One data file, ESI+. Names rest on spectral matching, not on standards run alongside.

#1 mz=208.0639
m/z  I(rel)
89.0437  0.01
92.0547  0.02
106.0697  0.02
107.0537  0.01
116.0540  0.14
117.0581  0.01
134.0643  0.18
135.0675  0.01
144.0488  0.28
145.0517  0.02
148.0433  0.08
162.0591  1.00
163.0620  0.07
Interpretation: The ion is C7H14NO4S+. Class: Carboxylic acids and derivatives. Observed at 2.7 min.
Peak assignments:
  162.0591 = C6H12NO2S+ (loss of CH2O2)
  148.0433 = C5H10NO2S+ (loss of C2H4O2)
  144.0488 = C6H10NOS+ (loss of CH2O2 + H2O)
  134.0643 = C5H12NOS+ (loss of C2H2O3)
  116.0540 = C5H10NS+ (loss of C2H4O4)

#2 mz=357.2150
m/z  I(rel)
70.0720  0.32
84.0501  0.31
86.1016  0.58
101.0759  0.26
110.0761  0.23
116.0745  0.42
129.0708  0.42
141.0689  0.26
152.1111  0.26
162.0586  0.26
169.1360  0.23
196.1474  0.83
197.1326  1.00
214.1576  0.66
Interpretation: Ion C16H29N4O5+, likely [M+H]+ of C16H28N4O5; structure open. Observed at 2.8 min.
Peak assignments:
  169.1360 = C9H17N2O+ (loss of C7H12N2O4)
  129.0708 = C10H9+

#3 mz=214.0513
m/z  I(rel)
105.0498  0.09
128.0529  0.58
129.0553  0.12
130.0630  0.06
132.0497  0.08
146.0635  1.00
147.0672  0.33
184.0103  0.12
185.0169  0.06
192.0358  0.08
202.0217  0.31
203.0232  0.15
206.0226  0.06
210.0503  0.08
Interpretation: Ion C7H13NNaO3S+, likely [M+Na]+ of C7H13NO3S; structure open. Class: Carboxylic acids and derivatives. This ion alone may not settle the call. Observed at 3.0 min.
Peak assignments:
  146.0635 = C6H12NOS+ (loss of CHNaO2)
  132.0497 = C5H10NOS+ (loss of C2H3NaO2)
  128.0529 = C6H10NS+ (loss of CH3NaO3)

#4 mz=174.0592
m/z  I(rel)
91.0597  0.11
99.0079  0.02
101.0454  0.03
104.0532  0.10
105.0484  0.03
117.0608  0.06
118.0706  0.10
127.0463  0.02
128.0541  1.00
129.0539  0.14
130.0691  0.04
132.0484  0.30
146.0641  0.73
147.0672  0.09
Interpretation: Tentative composition C7H12NO2S+. Observed at 3.1 min.
Peak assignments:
  146.0641 = C6H12NOS+ (loss of CO)
  132.0484 = C5H10NOS+ (loss of C2H2O)
  130.0691 = C6H12NS+ (loss of CO2)
  128.0541 = C6H10NS+ (loss of CH2O2)
  118.0706 = C5H12NS+ (loss of C2O2)
  104.0532 = C4H10NS+ (loss of C3H2O2)
  91.0597 = C4H11S+ (loss of C3HNO2)
Possible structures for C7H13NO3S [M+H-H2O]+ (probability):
  N-acetyl-dl-methionine, CSCCC(NC(C)=O)C(=O)O, p=0.21
  something else, p=0.79

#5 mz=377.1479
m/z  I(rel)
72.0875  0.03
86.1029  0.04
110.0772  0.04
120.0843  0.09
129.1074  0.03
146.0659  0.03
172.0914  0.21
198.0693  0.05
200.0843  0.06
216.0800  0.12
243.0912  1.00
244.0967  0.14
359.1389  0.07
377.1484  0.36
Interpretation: Formula C17H20N4O6, ion [M+H]+. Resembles Riboflavin (OC(Cn1c2nc(=O)[nH]c(=O)c-2nc2cc(C)c(C)cc21)C(O)C(O)CO) but not peak for peak; possibly an isomer. (Organoheterocyclic compounds / Pteridines and derivatives). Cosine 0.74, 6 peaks. Observed at 3.2 min.
Peak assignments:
  377.1484 = C17H21N4O6+ precursor
  359.1389 = C17H19N4O5+ (loss of H2O)

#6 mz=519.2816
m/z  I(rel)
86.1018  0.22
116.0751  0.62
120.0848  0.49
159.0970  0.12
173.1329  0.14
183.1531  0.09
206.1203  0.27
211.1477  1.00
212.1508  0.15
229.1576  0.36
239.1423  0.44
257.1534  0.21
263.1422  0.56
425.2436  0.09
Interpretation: Ion C26H39N4O7+, likely [M+H]+ of C26H38N4O7; structure open. Class: Carboxylic acids and derivatives. Observed at 3.6 min.
Peak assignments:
  229.1576 = C11H21N2O3+
  211.1477 = C16H19+
  206.1203 = C12H16NO2+
  173.1329 = C13H17+

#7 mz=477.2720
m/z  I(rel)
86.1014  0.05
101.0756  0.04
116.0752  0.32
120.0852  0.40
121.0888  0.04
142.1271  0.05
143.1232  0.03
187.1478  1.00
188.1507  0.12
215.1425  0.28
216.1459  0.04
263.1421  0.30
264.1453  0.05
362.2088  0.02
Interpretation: Ion C24H37N4O6+, likely [M+H]+ of C24H36N4O6; structure open. Class: Polypeptides. Observed at 3.7 min.
Peak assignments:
  263.1421 = C14H19N2O3+
  187.1478 = C14H19+
Possible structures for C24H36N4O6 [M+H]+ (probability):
  CCC(C)C(NC(=O)C(N)C(C)O)C(=O)NC(Cc1ccccc1)C(=O)N1CCCC1C(=O)O (in silico), p=0.13
  CC(C)CC(NC(=O)C(N)C(C)O)C(=O)NC(Cc1ccccc1)C(=O)N1CCCC1C(=O)O (in silico), p=0.08
  something else, p=0.79

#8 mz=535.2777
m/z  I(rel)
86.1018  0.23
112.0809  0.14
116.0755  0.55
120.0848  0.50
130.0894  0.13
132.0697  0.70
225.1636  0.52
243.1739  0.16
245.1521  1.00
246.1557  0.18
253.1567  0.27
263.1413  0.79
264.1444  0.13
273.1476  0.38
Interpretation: Ion C26H39N4O8+, likely [M+H]+ of C26H38N4O8; structure open. Class: Polypeptides. Observed at 3.7 min.
Peak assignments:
  263.1413 = C14H19N2O3+
  253.1567 = C13H21N2O3+
  245.1521 = C11H21N2O4+
  225.1636 = C17H21+

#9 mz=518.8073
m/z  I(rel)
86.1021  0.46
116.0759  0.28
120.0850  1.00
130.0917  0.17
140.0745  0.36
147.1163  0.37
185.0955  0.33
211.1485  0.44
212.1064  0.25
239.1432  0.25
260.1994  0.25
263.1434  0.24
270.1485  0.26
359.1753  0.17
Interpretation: No annotation. Observed at 3.8 min.

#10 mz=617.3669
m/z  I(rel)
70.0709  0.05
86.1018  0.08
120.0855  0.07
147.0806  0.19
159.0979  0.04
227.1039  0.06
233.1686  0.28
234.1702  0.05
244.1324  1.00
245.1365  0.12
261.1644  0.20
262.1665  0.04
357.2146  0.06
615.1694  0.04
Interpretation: Ion C31H49N6O7+, likely [M+H]+ of C31H48N6O7; structure open. Class: Polypeptides. Observed at 3.8 min.
Peak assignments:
  261.1644 = C20H21+
  147.0806 = C10H11O+

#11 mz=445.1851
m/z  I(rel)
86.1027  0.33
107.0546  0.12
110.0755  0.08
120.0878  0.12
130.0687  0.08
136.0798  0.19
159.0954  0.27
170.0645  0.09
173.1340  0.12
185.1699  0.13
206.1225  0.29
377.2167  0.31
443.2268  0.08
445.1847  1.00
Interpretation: Unknown. Observed at 3.8 min.

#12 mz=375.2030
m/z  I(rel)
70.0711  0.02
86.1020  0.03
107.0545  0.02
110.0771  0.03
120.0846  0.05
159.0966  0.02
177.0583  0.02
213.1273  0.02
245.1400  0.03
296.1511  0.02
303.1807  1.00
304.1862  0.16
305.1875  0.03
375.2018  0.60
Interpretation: Ion C16H32NaO8+, likely [M+Na]+ of C16H32O8; structure open. Class: Carboxylic acids and derivatives. Observed at 3.9 min.
Possible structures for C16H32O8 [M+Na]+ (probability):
  CCCOCCOCCOCCOCCOCCOCCC(=O)O, p=0.10
  CC(C)OCCOCCOCCOCCOCCOCCC(=O)O, p=0.08
  something else, p=0.82

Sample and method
Sample origin: Mus musculus
Acquired on: impact
Time: day 3 post-infection
Treatment: Trypanosoma cruzi infection (CL+Luc)
Latitude and longitude as deposited: 32.84 N, 117.26 W
Method: LC-MS C18 positive ESI, maXis Impact
Health: Chagas disease (infected)
Extract: 50% methanol
Material: feces
Infection phase: post
MassIVE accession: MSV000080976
